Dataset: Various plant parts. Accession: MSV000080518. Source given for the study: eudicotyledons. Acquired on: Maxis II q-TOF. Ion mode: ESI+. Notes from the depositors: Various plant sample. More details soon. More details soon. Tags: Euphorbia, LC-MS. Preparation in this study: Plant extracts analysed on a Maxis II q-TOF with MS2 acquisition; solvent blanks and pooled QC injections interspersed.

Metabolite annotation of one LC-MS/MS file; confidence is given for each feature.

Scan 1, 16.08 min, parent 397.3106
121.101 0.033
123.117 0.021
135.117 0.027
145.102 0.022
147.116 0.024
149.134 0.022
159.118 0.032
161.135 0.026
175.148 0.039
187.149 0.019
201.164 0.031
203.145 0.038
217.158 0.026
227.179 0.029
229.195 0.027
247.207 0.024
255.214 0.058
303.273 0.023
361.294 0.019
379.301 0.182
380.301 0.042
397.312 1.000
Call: Peaks explained: 379.301 C27H39O+, 227.179 C17H23+, 203.145 C14H19O+, 201.164 C15H21+. Ion formula C27H41O2+; adduct and structure open. Estimated probability 0.90.

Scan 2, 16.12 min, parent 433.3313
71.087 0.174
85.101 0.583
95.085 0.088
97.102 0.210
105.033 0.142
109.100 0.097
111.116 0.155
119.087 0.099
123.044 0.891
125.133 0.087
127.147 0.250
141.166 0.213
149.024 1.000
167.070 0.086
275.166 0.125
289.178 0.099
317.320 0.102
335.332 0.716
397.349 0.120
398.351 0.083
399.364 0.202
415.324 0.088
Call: Fragment formulas: 149.024 C8H5O3+, 123.044 C7H7O2+. Ion formula C27H45O4+; adduct and structure open. Estimated probability 0.98.

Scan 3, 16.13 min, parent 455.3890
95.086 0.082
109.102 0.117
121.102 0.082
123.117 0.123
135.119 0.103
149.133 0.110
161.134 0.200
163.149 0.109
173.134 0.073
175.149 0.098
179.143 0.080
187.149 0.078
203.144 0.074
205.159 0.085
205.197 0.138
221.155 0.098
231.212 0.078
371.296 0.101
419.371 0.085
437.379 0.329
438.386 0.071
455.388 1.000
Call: Fragment formulas: 437.379 C31H49O+, 419.371 C31H47+, 371.296 C25H39O2+, 221.155 C14H21O2+, 205.197 C15H25+, 109.102 C8H13+. Ion formula C31H51O2+; adduct and structure open. Estimated probability 1.00.

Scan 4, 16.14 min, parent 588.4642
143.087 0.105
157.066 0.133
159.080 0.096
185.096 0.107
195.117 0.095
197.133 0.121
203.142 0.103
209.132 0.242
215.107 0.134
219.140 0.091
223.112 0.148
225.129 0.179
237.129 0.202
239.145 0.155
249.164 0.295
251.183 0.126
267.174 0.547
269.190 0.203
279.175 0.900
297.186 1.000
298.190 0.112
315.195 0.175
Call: Fragments: 297.186 C20H25O2+, 279.175 C20H23O+. Likely formula C36H58O5 ([M+NH4]+, ion C36H62NO5+). Estimated probability 0.96.

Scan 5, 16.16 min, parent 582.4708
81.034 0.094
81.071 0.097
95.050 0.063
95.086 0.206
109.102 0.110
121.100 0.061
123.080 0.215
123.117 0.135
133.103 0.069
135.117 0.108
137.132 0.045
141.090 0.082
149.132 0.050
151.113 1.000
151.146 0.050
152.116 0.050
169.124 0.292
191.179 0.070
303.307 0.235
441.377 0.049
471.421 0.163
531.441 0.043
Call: Assigned ions: 303.307 C22H39+, 169.124 C10H17O2+, 151.113 C10H15O+, 123.080 C8H11O+. Likely formula C34H60O6 ([M+NH4]+, ion C34H64NO6+). Estimated probability 0.97.

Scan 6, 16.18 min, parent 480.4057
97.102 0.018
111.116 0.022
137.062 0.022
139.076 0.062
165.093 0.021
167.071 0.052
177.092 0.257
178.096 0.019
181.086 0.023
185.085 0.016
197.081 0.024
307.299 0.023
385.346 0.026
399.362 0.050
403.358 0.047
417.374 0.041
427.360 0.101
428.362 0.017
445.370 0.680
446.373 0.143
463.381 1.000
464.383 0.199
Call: Ion formula C29H54NO4+; adduct and structure open. Estimated probability 1.00.

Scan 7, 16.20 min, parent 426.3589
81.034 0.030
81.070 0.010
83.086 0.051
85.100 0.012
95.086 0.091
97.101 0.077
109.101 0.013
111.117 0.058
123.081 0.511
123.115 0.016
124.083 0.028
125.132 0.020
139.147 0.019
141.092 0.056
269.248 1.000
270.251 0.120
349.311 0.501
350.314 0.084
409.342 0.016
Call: Likely formula C25H44O4 ([M+NH4]+, ion C25H48NO4+). Estimated probability 0.98.

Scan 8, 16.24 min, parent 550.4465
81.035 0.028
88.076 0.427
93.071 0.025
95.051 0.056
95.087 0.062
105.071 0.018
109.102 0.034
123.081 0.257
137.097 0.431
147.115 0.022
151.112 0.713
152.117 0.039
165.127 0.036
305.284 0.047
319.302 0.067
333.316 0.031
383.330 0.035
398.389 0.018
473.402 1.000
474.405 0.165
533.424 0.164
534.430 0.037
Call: Ion formula probably C33H60NO5+. Estimated probability 0.80.

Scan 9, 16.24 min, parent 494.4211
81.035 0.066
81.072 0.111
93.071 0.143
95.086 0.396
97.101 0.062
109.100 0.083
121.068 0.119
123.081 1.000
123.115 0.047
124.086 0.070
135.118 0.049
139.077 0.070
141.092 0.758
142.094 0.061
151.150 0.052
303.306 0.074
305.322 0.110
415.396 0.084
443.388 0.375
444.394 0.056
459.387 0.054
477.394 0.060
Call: Main product ions: 141.092 C8H13O2+, 123.081 C8H11O+, 95.086 C7H11+. Ion formula probably C30H56NO4+. Estimated probability 0.57.

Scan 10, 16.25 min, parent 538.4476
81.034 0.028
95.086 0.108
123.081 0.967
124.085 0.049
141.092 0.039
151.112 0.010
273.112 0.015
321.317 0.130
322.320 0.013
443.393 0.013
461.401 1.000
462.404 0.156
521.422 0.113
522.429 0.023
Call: Fragments: 461.401 C30H53O3+, 123.081 C8H11O+. Likely formula C32H56O5 ([M+NH4]+, ion C32H60NO5+). Estimated probability 0.96.

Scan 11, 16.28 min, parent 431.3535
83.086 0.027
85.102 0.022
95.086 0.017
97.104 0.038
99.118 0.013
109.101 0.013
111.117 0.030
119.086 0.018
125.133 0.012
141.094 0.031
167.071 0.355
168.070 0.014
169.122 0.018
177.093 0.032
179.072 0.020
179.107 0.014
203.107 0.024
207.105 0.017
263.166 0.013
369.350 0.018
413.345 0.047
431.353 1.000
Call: Fragments: 413.345 C28H45O2+, 203.107 C13H15O2+, 177.093 C11H13O2+, 167.071 C9H11O3+, 111.117 C8H15+, 83.086 C6H11+. Ion formula probably C28H47O3+. Estimated probability 0.89.

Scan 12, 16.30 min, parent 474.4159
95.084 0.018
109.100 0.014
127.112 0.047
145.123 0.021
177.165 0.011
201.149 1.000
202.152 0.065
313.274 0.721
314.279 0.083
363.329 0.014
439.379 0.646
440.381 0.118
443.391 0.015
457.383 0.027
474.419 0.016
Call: Assigned ions: 439.379 C27H51O4+, 313.274 C19H37O3+, 201.149 C11H21O3+, 127.112 C8H15O+. DG 8:0_16:0, C27H52O5, [M+NH4]+; diacylglycerol by its class-specific fragments.

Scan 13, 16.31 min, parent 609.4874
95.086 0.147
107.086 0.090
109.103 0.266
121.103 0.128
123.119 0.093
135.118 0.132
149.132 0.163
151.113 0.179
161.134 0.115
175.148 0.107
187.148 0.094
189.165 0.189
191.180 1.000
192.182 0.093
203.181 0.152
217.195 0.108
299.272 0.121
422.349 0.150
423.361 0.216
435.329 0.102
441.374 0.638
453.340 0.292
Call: Fragment formulas: 453.340 C30H45O3+, 441.374 C30H49O2+, 191.180 C14H23+. Ion formula C40H65O4+; adduct and structure open. Estimated probability 1.00.

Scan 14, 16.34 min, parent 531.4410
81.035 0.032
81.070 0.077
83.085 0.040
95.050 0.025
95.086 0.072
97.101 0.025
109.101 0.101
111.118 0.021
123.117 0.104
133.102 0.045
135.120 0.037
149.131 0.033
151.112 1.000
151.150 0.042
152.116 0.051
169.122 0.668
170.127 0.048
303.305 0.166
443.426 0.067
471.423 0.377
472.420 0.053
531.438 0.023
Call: Assigned ions: 471.423 C32H55O2+, 169.122 C10H17O2+, 151.112 C10H15O+. Ion formula C34H59O4+; adduct and structure open. Estimated probability 0.95.

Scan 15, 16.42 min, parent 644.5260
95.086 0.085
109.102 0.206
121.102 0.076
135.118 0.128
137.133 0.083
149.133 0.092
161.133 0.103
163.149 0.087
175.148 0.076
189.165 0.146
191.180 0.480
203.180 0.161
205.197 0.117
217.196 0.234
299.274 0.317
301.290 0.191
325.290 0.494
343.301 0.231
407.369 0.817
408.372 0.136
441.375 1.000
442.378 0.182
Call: Main product ions: 441.375 C30H49O2+, 407.369 C30H47+, 325.290 C24H37+. Likely formula C40H66O5 ([M+NH4]+, ion C40H70NO5+). Class: Prenol lipids. Estimated probability 0.99.

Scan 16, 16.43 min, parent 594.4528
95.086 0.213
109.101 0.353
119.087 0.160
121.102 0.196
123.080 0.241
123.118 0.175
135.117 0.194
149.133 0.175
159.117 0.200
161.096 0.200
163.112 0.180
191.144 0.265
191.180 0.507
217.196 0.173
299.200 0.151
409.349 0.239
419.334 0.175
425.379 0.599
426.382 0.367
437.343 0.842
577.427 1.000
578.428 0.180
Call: Main product ions: 577.427 C38H57O4+, 437.343 C30H45O2+. Likely formula C38H56O4 ([M+NH4]+, ion C38H60NO4+). Class: Prenol lipids. Estimated probability 0.97.

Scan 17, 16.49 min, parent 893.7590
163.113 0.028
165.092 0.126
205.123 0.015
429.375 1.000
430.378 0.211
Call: Peaks explained: 429.375 C29H49O2+, 165.092 C10H13O2+. Ion formula C58H101O6+; adduct and structure open. Estimated probability 0.97.

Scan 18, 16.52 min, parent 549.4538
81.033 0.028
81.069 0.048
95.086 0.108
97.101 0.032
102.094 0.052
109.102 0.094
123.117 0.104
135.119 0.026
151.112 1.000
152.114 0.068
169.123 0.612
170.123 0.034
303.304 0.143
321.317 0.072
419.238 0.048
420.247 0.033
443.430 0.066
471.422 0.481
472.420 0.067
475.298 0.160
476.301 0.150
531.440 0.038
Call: Fragments: 471.422 C32H55O2+, 303.304 C22H39+, 169.123 C10H17O2+, 151.112 C10H15O+. Ion formula probably C34H61O5+. Estimated probability 0.81.

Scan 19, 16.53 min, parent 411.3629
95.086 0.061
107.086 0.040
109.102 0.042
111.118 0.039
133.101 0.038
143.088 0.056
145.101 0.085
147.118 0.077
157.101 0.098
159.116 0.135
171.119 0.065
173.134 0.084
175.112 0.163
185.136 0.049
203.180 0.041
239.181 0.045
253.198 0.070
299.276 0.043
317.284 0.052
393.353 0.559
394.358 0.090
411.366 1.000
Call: Main product ions: 393.353 C29H45+, 253.198 C19H25+, 175.112 C12H15O+, 173.134 C13H17+, 157.101 C12H13+, 145.101 C11H13+. Ion formula C29H47O+; adduct and structure open. Estimated probability 1.00.

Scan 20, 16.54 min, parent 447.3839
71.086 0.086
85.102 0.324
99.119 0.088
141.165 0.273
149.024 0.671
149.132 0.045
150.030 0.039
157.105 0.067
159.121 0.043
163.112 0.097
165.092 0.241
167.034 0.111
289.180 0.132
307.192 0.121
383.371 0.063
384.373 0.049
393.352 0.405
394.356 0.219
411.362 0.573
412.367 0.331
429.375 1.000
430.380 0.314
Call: Main product ions: 429.375 C29H49O2+, 411.362 C29H47O+. Likely formula C29H50O3 ([M+H]+, ion C29H51O3+). Estimated probability 0.96.
Chance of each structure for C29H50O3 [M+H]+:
  Tocopherylquinone, CC1=C(C)C(=O)C(CCC(C)(O)CCCC(C)CCCC(C)CCCC(C)C)=C(C)C1=O (0.35)
  Cc1c(O)c(C)c2c(c1CO)OC(C)(CCCC(C)CCCC(C)CCCC(C)C)CC2 (0.18)
  CCC(CCC(C)C1CCC2C3CC(=O)C4(O)CC(O)CCC4(C)C3CCC12C)C(C)C (0.06)
  not listed (0.41)

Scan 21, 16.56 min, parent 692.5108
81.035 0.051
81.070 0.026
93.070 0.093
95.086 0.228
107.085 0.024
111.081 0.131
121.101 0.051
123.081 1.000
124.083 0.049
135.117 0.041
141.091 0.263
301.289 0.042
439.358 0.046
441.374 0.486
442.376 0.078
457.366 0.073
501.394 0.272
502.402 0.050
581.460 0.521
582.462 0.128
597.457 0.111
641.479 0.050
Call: Peaks explained: 581.460 C38H61O4+, 441.374 C30H49O2+, 123.081 C8H11O+. Likely formula C40H66O8 ([M+NH4]+, ion C40H70NO8+). Estimated probability 0.95.

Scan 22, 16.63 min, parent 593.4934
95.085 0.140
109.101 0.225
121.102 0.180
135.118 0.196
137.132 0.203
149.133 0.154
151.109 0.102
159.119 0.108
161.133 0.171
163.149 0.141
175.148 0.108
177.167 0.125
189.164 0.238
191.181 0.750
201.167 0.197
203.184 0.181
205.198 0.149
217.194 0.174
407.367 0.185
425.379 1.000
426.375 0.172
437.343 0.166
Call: Main product ions: 425.379 C30H49O+, 191.181 C14H23+, 189.164 C14H21+. Likely formula C40H64O3 ([M+H]+, ion C40H65O3+). Estimated probability 0.95.

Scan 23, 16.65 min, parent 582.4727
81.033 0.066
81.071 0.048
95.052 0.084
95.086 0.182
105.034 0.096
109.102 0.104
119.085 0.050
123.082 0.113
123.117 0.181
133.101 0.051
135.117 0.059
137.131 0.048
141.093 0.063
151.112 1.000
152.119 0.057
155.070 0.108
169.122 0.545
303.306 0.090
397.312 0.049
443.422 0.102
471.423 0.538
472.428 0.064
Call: Fragment formulas: 471.423 C32H55O2+, 169.122 C10H17O2+, 151.112 C10H15O+, 95.086 C7H11+. Likely formula C34H60O6 ([M+NH4]+, ion C34H64NO6+). Estimated probability 0.97.

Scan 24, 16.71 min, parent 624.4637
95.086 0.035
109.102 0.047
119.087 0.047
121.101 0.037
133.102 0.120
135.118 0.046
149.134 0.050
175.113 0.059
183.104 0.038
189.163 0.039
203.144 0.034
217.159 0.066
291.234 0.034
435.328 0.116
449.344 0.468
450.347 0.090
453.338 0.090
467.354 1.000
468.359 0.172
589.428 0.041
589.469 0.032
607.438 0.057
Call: Peaks explained: 467.354 C31H47O3+, 453.338 C30H45O3+, 449.344 C31H45O2+, 435.328 C30H43O2+, 217.159 C15H21O+, 175.113 C12H15O+. Likely formula C39H58O5 ([M+NH4]+, ion C39H62NO5+). Class: Prenol lipids. Estimated probability 0.96.

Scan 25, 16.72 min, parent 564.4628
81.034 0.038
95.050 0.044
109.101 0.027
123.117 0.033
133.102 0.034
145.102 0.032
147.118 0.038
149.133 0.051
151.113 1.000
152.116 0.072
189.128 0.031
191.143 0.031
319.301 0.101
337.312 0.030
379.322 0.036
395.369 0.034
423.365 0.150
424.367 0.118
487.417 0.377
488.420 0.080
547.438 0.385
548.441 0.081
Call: Peaks explained: 547.438 C34H59O5+, 151.113 C10H15O+. Likely formula C34H58O5 ([M+NH4]+, ion C34H62NO5+). Estimated probability 0.99.
